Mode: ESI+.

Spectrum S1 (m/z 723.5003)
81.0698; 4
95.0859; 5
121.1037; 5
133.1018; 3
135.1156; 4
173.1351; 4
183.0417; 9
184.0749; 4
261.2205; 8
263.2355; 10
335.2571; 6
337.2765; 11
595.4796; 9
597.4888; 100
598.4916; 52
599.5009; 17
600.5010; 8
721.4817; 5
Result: Likely formula C41H71O8P ([M+H]+, ion C41H72O8P+). RT 434 s.
Chance of each structure for C41H71O8P [M+H]+: CCC=CCC=CCC=CCCCCCCCC(=O)OC(COC(=O)CCCCCCCC=CCC=CCCCCC)COP(=O)(O)OCC 0.47; none of these 0.53
Annotated peaks: m/z 599.5009 C39H67O4+; m/z 598.4916 C39H66O4+•; m/z 335.2571 C21H35O3+; m/z 263.2355 C18H31O+; m/z 261.2205 C18H29O+; m/z 183.0417 C5H12O5P+; m/z 135.1156 C10H15+; m/z 95.0859 C7H11+; m/z 81.0698 C6H9+

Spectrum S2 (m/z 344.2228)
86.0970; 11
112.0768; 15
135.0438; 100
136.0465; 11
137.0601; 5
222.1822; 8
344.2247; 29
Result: Piperolein B, C21H29NO3, [M+H]+, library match (level 2). SMILES O=C(CCCCCCC=Cc1ccc2c(c1)OCO2)N1CCCCC1. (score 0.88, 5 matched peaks). RT 444 s.
Annotated peaks: m/z 344.2247 C21H30NO3+ precursor; m/z 135.0438 C8H7O2+; m/z 86.0970 C5H12N+

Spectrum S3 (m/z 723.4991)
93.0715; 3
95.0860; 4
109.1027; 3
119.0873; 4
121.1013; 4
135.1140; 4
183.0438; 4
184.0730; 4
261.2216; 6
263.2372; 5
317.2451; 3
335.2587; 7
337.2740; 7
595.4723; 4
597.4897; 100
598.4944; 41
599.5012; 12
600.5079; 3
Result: Likely formula C41H71O8P ([M+H]+, ion C41H72O8P+). RT 463 s.
Chance of each structure for C41H71O8P [M+H]+: CCC=CCC=CCC=CCCCCCCCC(=O)OC(COC(=O)CCCCCCCC=CCC=CCCCCC)COP(=O)(O)OCC 0.47; none of these 0.53
Annotated peaks: m/z 599.5012 C39H67O4+; m/z 597.4897 C39H65O4+; m/z 337.2740 C21H37O3+; m/z 335.2587 C21H35O3+; m/z 263.2372 C18H31O+; m/z 261.2216 C18H29O+; m/z 183.0438 C12H7O2+; m/z 121.1013 C9H13+; m/z 95.0860 C7H11+

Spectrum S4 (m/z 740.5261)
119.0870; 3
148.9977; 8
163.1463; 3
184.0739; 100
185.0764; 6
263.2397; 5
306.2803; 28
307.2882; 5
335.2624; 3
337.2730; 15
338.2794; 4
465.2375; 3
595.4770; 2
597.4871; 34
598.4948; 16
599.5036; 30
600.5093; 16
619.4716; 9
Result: Ion formula C41H75NO8P+; adduct and structure open. RT 484 s.
Annotated peaks: m/z 600.5093 C35H71NO4P+; m/z 599.5036 C39H67O4+; m/z 598.4948 C35H69NO4P+; m/z 338.2794 C17H41NO3P+; m/z 337.2730 C21H37O3+; m/z 306.2803 C20H36NO+; m/z 184.0739 C5H15NO4P+

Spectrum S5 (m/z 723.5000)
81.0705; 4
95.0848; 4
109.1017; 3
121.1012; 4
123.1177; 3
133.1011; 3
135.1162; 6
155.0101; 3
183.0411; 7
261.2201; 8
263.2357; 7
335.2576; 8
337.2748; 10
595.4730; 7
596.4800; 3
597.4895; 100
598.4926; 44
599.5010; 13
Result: Likely formula C41H71O8P ([M+H]+, ion C41H72O8P+). RT 490 s.
Chance of each structure for C41H71O8P [M+H]+: CCC=CCC=CCC=CCCCCCCCC(=O)OC(COC(=O)CCCCCCCC=CCC=CCCCCC)COP(=O)(O)OCC 0.47; none of these 0.53
Annotated peaks: m/z 599.5010 C39H67O4+; m/z 597.4895 C39H65O4+; m/z 337.2748 C21H37O3+; m/z 335.2576 C21H35O3+; m/z 263.2357 C18H31O+; m/z 261.2201 C18H29O+; m/z 183.0411 C5H12O5P+; m/z 135.1162 C10H15+; m/z 121.1012 C9H13+

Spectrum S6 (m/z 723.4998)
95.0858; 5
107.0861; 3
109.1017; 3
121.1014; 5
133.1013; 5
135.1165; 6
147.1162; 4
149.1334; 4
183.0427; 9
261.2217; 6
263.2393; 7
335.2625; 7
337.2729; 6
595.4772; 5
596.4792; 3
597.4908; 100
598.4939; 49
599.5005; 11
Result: Likely formula C41H71O8P ([M+H]+, ion C41H72O8P+). RT 492 s.
Chance of each structure for C41H71O8P [M+H]+: CCC=CCC=CCC=CCCCCCCCC(=O)OC(COC(=O)CCCCCCCC=CCC=CCCCCC)COP(=O)(O)OCC 0.47; none of these 0.53
Annotated peaks: m/z 599.5005 C39H67O4+; m/z 597.4908 C39H65O4+; m/z 337.2729 C21H37O3+; m/z 261.2217 C18H29O+; m/z 149.1334 C11H17+; m/z 135.1165 C10H15+; m/z 133.1013 C10H13+; m/z 121.1014 C9H13+; m/z 95.0858 C7H11+

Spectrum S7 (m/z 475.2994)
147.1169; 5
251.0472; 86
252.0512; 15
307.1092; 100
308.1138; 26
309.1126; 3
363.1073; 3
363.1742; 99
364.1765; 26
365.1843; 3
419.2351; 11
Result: Likely formula C28H43O4P ([M+H]+, ion C28H44O4P+). RT 498 s.
Chance of each structure for C28H43O4P [M+H]+: bis(2,4-ditert-butylphenyl) hydrogen phosphate, CC(C)(C)c1ccc(OP(=O)(O)Oc2ccc(C(C)(C)C)cc2C(C)(C)C)c(C(C)(C)C)c1 0.30; bis(2,6-ditert-butylphenyl) hydrogen phosphate, CC(C)(C)c1cccc(C(C)(C)C)c1OP(=O)(O)Oc1c(C(C)(C)C)cccc1C(C)(C)C 0.07; CC(C)(C)CC(C)(C)c1ccc(OP(=O)(O)Oc2ccc(C(C)(C)CC(C)(C)C)cc2)cc1 0.04; bis(3,5-ditert-butylphenyl) hydrogen phosphate, CC(C)(C)c1cc(OP(=O)(O)Oc2cc(C(C)(C)C)cc(C(C)(C)C)c2)cc(C(C)(C)C)c1 0.03; none of these 0.56
Annotated peaks: m/z 419.2351 C24H36O4P+; m/z 307.1092 C16H20O4P+; m/z 147.1169 C11H15+

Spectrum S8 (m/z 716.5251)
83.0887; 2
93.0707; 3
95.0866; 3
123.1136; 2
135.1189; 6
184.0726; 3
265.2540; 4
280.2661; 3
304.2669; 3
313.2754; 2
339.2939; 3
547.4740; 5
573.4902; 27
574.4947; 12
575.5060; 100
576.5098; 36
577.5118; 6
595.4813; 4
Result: Lipid: PE 34:2 (C39H74NO8P, [M+H]+). RT 518 s.
Annotated peaks: m/z 595.4813 C36H68O4P+; m/z 575.5060 C37H67O4+; m/z 573.4902 C37H65O4+

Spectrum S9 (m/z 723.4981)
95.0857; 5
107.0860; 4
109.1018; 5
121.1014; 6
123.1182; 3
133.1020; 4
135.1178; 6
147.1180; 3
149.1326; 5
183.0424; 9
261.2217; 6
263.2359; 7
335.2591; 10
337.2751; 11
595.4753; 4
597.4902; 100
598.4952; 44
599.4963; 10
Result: Likely formula C41H71O8P ([M+H]+, ion C41H72O8P+). RT 519 s.
Chance of each structure for C41H71O8P [M+H]+: CCC=CCC=CCC=CCCCCCCCC(=O)OC(COC(=O)CCCCCCCC=CCC=CCCCCC)COP(=O)(O)OCC 0.47; none of these 0.53
Annotated peaks: m/z 597.4902 C39H65O4+; m/z 595.4753 C39H63O4+; m/z 337.2751 C21H37O3+; m/z 335.2591 C21H35O3+; m/z 263.2359 C18H31O+; m/z 261.2217 C18H29O+; m/z 183.0424 C5H12O5P+; m/z 149.1326 C11H17+; m/z 121.1014 C9H13+; m/z 109.1018 C8H13+; m/z 95.0857 C7H11+

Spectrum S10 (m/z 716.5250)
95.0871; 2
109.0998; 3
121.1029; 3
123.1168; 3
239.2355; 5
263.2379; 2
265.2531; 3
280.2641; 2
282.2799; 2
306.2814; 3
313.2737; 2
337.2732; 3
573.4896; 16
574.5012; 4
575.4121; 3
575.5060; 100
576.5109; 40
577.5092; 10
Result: Level 3: PE 34:2 | C39H74NO8P | [M+H]+. RT 519 s.
Annotated peaks: m/z 575.5060 C37H67O4+; m/z 573.4896 C37H65O4+; m/z 239.2355 C16H31O+

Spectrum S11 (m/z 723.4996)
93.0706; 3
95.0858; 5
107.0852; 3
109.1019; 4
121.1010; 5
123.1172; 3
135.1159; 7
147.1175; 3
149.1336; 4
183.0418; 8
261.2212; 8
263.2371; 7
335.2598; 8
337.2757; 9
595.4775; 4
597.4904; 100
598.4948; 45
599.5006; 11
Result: Likely formula C41H71O8P ([M+H]+, ion C41H72O8P+). RT 521 s.
Chance of each structure for C41H71O8P [M+H]+: CCC=CCC=CCC=CCCCCCCCC(=O)OC(COC(=O)CCCCCCCC=CCC=CCCCCC)COP(=O)(O)OCC 0.47; none of these 0.53
Annotated peaks: m/z 597.4904 C39H65O4+; m/z 337.2757 C21H37O3+; m/z 335.2598 C21H35O3+; m/z 263.2371 C18H31O+; m/z 261.2212 C18H29O+; m/z 183.0418 C5H12O5P+; m/z 135.1159 C10H15+; m/z 121.1010 C9H13+; m/z 95.0858 C7H11+

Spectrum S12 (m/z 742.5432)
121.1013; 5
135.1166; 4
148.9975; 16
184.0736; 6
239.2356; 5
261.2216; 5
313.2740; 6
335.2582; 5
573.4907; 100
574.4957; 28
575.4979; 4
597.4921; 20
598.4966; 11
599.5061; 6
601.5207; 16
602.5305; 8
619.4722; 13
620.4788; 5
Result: Ion formula C41H77NO8P+; adduct and structure open. Likely class: Glycerophospholipids. RT 545 s.
Annotated peaks: m/z 620.4788 C37H67NO4P+; m/z 601.5207 C39H69O4+; m/z 599.5061 C39H67O4+; m/z 598.4966 C35H69NO4P+; m/z 335.2582 C21H35O3+; m/z 313.2740 C19H37O3+; m/z 261.2216 C18H29O+; m/z 239.2356 C16H31O+; m/z 184.0736 C5H15NO4P+; m/z 121.1013 C9H13+

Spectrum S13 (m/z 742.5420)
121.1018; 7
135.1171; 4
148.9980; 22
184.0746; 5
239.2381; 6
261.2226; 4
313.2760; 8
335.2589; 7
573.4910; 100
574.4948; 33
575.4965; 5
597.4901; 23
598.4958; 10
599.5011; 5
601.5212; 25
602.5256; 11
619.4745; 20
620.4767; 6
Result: Ion formula C41H77NO8P+; adduct and structure open. RT 549 s.
Annotated peaks: m/z 619.4745 C37H66NO4P+•; m/z 601.5212 C39H69O4+; m/z 599.5011 C39H67O4+; m/z 597.4901 C39H65O4+; m/z 335.2589 C21H35O3+; m/z 239.2381 C16H31O+; m/z 184.0746 C12H10NO+; m/z 121.1018 C9H13+

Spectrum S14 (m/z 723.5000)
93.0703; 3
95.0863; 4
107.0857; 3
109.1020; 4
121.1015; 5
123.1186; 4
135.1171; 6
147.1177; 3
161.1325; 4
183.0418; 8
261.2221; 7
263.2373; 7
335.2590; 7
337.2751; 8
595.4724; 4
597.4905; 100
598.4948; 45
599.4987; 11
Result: Likely formula C41H71O8P ([M+H]+, ion C41H72O8P+). RT 552 s.
Chance of each structure for C41H71O8P [M+H]+: CCC=CCC=CCC=CCCCCCCCC(=O)OC(COC(=O)CCCCCCCC=CCC=CCCCCC)COP(=O)(O)OCC 0.47; none of these 0.53
Annotated peaks: m/z 597.4905 C39H65O4+; m/z 337.2751 C21H37O3+; m/z 335.2590 C21H35O3+; m/z 263.2373 C18H31O+; m/z 261.2221 C18H29O+; m/z 183.0418 C5H12O5P+; m/z 135.1171 C10H15+; m/z 121.1015 C9H13+; m/z 109.1020 C8H13+; m/z 95.0863 C7H11+

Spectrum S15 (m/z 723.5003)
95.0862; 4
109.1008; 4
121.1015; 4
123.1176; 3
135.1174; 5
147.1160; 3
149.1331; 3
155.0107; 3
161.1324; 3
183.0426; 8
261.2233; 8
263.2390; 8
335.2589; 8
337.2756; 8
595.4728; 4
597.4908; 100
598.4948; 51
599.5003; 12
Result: Likely formula C41H71O8P ([M+H]+, ion C41H72O8P+). RT 554 s.
Chance of each structure for C41H71O8P [M+H]+: CCC=CCC=CCC=CCCCCCCCC(=O)OC(COC(=O)CCCCCCCC=CCC=CCCCCC)COP(=O)(O)OCC 0.47; none of these 0.53
Annotated peaks: m/z 598.4948 C39H66O4+•; m/z 597.4908 C39H65O4+; m/z 337.2756 C21H37O3+; m/z 335.2589 C21H35O3+; m/z 135.1174 C10H15+; m/z 121.1015 C9H13+

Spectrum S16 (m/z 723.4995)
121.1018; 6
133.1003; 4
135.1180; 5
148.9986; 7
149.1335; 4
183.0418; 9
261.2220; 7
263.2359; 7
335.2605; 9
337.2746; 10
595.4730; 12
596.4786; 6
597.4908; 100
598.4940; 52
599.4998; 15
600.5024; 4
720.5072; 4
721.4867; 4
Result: Likely formula C41H71O8P ([M+H]+, ion C41H72O8P+). RT 587 s.
Chance of each structure for C41H71O8P [M+H]+: CCC=CCC=CCC=CCCCCCCCC(=O)OC(COC(=O)CCCCCCCC=CCC=CCCCCC)COP(=O)(O)OCC 0.47; none of these 0.53
Annotated peaks: m/z 598.4940 C39H66O4+•; m/z 597.4908 C39H65O4+; m/z 337.2746 C21H37O3+; m/z 263.2359 C18H31O+; m/z 261.2220 C18H29O+; m/z 183.0418 C5H12O5P+; m/z 148.9986 C4H6O4P+; m/z 121.1018 C9H13+

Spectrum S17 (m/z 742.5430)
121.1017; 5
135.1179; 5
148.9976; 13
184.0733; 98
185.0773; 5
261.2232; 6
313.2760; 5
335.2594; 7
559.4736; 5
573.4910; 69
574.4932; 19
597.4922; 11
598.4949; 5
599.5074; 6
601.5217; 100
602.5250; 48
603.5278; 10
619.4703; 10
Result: Ion formula C41H77NO8P+; adduct and structure open. Likely class: Glycerophospholipids. RT 588 s.
Annotated peaks: m/z 619.4703 C34H68O7P+; m/z 601.5217 C39H69O4+; m/z 559.4736 C36H63O4+; m/z 335.2594 C21H35O3+; m/z 184.0733 C5H15NO4P+; m/z 121.1017 C9H13+

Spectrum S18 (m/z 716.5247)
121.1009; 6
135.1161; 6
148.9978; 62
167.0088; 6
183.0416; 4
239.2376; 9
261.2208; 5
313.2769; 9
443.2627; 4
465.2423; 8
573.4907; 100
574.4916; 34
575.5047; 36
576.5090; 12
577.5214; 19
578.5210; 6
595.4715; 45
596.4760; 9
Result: Level 3: PE 34:2 | C39H74NO8P | [M+H]+. RT 646 s.
Annotated peaks: m/z 577.5214 C37H69O4+; m/z 575.5047 C37H67O4+; m/z 573.4907 C37H65O4+; m/z 261.2208 C18H29O+; m/z 239.2376 C16H31O+; m/z 183.0416 C5H12O5P+; m/z 135.1161 C10H15+; m/z 121.1009 C9H13+

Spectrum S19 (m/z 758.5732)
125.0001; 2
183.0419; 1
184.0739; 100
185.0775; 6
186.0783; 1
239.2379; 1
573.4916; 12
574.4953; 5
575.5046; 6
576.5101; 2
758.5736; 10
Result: phosphatidylcholine; PC 34:2; C42H80NO8P; [M+H]+. Only the total of carbons and double bonds is known. RT 650 s.
Annotated peaks: m/z 758.5736 C42H81NO8P+ precursor; m/z 575.5046 C37H67O4+; m/z 184.0739 C5H15NO4P+

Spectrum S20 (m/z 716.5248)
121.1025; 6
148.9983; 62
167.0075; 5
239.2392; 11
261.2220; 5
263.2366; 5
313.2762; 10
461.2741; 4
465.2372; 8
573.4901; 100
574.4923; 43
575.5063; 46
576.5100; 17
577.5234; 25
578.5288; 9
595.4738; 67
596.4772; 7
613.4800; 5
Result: [M+H]+ of PE 34:2, C39H74NO8P (rule-based lipid annotation). RT 654 s.
Annotated peaks: m/z 595.4738 C35H66NO4P+•; m/z 575.5063 C37H67O4+; m/z 573.4901 C37H65O4+; m/z 263.2366 C18H31O+; m/z 261.2220 C18H29O+

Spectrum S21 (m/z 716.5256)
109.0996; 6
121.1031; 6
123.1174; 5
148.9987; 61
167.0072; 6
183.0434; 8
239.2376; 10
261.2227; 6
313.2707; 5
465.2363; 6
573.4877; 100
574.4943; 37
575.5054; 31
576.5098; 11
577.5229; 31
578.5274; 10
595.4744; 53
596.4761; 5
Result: Lipid: PE 34:2 (C39H74NO8P, [M+H]+). RT 655 s.
Annotated peaks: m/z 595.4744 C35H66NO4P+•; m/z 575.5054 C37H67O4+; m/z 574.4943 C33H69NO4P+; m/z 573.4877 C37H65O4+; m/z 261.2227 C18H29O+; m/z 239.2376 C16H31O+; m/z 183.0434 C12H7O2+; m/z 148.9987 C4H6O4P+; m/z 123.1174 C9H15+

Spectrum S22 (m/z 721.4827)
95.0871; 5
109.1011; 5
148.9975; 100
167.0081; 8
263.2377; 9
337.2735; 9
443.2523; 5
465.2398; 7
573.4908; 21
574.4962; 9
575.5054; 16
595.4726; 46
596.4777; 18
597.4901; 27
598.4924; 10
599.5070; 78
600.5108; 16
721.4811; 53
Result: CCC=CCC=CCC=CCCCCCCCC(=O)OC(COC(=O)CCCCCCCCCCCCCCC)COP(=O)(O)OCC or a close isomer (C39H71O8P, [M+Na]+). RT 683 s.
Chance of each structure for C39H71O8P [M+Na]+: CCC=CCC=CCC=CCCCCCCCC(=O)OC(COC(=O)CCCCCCCCCCCCCCC)COP(=O)(O)OCC 0.37; CCCC=CCC=CCCCCCCCC(=O)OC(COC(=O)CCCCCCCC=CCCCCCCCC)COP(=O)(O)OCC 0.04; CCC=CCC=CCC=CCCCCCCCCCC(=O)OC(COC(=O)CCCCCCCCCCCCC)COP(=O)(O)OCC 0.03; none of these 0.56
Annotated peaks: m/z 721.4811 C39H71NaO8P+ precursor; m/z 575.5054 C37H67O4+; m/z 573.4908 C37H65O4+; m/z 465.2398 C23H39NaO6P+; m/z 337.2735 C21H37O3+; m/z 263.2377 C18H31O+; m/z 167.0081 C2H9NaO5P+; m/z 148.9975 C2H7NaO4P+; m/z 109.1011 C8H13+

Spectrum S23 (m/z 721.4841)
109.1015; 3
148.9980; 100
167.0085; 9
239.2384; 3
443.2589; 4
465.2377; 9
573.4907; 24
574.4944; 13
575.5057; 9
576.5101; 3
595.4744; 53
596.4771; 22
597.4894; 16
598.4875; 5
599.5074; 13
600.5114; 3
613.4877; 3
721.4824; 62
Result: Likely formula C39H71O8P ([M+Na]+, ion C39H71NaO8P+). RT 715 s.
Chance of each structure for C39H71O8P [M+Na]+: CCC=CCC=CCC=CCCCCCCCC(=O)OC(COC(=O)CCCCCCCCCCCCCCC)COP(=O)(O)OCC 0.30; CCC=CCC=CCC=CCCCCCCCC(=O)OCC(COP(=O)(O)OCC)OC(=O)CCCCCCCCCCCCCCC (in silico) 0.06; CCCCC=CCCCCCCCC(=O)OCC(COP(=O)(O)OCC)OC(=O)CCCCCCCCCC=CCC=CCCCCC 0.05; none of these 0.59
Annotated peaks: m/z 721.4824 C39H71NaO8P+ precursor; m/z 575.5057 C37H67O4+; m/z 573.4907 C37H65O4+; m/z 465.2377 C23H39NaO6P+; m/z 167.0085 C2H9NaO5P+; m/z 148.9980 C2H7NaO4P+

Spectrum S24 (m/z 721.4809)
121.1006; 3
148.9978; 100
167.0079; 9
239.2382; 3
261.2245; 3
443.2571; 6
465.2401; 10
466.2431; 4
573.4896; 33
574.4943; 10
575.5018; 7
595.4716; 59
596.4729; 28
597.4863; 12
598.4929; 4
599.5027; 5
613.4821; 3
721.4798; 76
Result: Likely formula C39H71O8P ([M+Na]+, ion C39H71NaO8P+). RT 748 s.
Chance of each structure for C39H71O8P [M+Na]+: CCC=CCC=CCC=CCCCCCCCC(=O)OC(COC(=O)CCCCCCCCCCCCCCC)COP(=O)(O)OCC 0.30; CCC=CCC=CCC=CCCCCCCCC(=O)OCC(COP(=O)(O)OCC)OC(=O)CCCCCCCCCCCCCCC (in silico) 0.06; CCCCC=CCCCCCCCC(=O)OCC(COP(=O)(O)OCC)OC(=O)CCCCCCCCCC=CCC=CCCCCC 0.05; none of these 0.59
Annotated peaks: m/z 721.4798 C39H71NaO8P+ precursor; m/z 599.5027 C37H68NaO4+; m/z 597.4863 C37H66NaO4+; m/z 573.4896 C37H65O4+; m/z 465.2401 C23H39NaO6P+; m/z 443.2571 C23H40O6P+; m/z 167.0079 C2H9NaO5P+; m/z 148.9978 C2H7NaO4P+

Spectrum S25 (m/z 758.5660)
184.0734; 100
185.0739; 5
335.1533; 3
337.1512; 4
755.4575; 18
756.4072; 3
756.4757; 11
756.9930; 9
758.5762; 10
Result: Fragments are those of a phosphatidylcholine. Mass fits PC 34:2, C42H80NO8P, as [M+H]+. Only the total of carbons and double bonds is known. RT 764 s.
Annotated peaks: m/z 758.5762 C42H81NO8P+ precursor; m/z 184.0734 C5H15NO4P+

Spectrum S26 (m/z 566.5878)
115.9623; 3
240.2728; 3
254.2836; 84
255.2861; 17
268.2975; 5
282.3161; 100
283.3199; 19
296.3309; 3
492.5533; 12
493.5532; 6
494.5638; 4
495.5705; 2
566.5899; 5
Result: Ion formula C37H76NO2+; adduct and structure open. RT 768 s.
Annotated peaks: m/z 566.5899 C37H76NO2+ precursor; m/z 282.3161 C19H40N+; m/z 254.2836 C17H36N+

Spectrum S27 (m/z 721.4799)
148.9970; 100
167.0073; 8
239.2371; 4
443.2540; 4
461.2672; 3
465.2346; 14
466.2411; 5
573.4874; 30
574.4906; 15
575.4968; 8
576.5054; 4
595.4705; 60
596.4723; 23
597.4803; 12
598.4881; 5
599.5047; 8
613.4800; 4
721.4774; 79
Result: Likely formula C39H71O8P ([M+Na]+, ion C39H71NaO8P+). Likely class: Glycerophospholipids. RT 779 s.
Chance of each structure for C39H71O8P [M+Na]+: CCC=CCC=CCC=CCCCCCCCC(=O)OC(COC(=O)CCCCCCCCCCCCCCC)COP(=O)(O)OCC 0.30; CCC=CCC=CCC=CCCCCCCCC(=O)OCC(COP(=O)(O)OCC)OC(=O)CCCCCCCCCCCCCCC (in silico) 0.06; CCCCC=CCCCCCCCC(=O)OCC(COP(=O)(O)OCC)OC(=O)CCCCCCCCCC=CCC=CCCCCC 0.05; none of these 0.59
Annotated peaks: m/z 721.4774 C39H71NaO8P+ precursor; m/z 465.2346 C23H39NaO6P+; m/z 167.0073 C2H9NaO5P+; m/z 148.9970 C2H7NaO4P+

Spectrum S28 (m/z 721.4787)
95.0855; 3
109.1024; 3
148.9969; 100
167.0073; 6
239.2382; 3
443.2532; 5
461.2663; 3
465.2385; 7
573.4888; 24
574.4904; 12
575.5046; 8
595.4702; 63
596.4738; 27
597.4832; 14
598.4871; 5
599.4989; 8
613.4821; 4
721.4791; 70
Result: Likely formula C39H71O8P ([M+Na]+, ion C39H71NaO8P+). RT 781 s.
Chance of each structure for C39H71O8P [M+Na]+: CCC=CCC=CCC=CCCCCCCCC(=O)OC(COC(=O)CCCCCCCCCCCCCCC)COP(=O)(O)OCC 0.30; CCC=CCC=CCC=CCCCCCCCC(=O)OCC(COP(=O)(O)OCC)OC(=O)CCCCCCCCCCCCCCC (in silico) 0.06; CCCCC=CCCCCCCCC(=O)OCC(COP(=O)(O)OCC)OC(=O)CCCCCCCCCC=CCC=CCCCCC 0.05; none of these 0.59
Annotated peaks: m/z 721.4791 C39H71NaO8P+ precursor; m/z 599.4989 C37H68NaO4+; m/z 597.4832 C37H66NaO4+; m/z 575.5046 C37H67O4+; m/z 465.2385 C23H39NaO6P+; m/z 167.0073 C2H9NaO5P+; m/z 148.9969 C2H7NaO4P+

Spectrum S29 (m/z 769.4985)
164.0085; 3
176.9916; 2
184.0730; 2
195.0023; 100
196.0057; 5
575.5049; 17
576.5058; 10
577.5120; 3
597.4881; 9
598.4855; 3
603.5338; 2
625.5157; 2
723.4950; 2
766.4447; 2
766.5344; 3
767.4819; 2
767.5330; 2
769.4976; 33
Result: Best ion formula, uncertain: C40H75NaO10P+. RT 790 s.
Annotated peaks: m/z 769.4976 C40H75NaO10P+ precursor; m/z 575.5049 C37H67O4+; m/z 195.0023 C3H9NaO6P+

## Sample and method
Source given for the study: food metagenome
Mass spectrometer: maXis
Sample: material: food; method: C18 reverse phase, positive ESI, maXis Impact HD
Data set: GFOP - Food - Plate1-26;28
Keywords: Food, Global FoodOmics, GFOP, Beverage
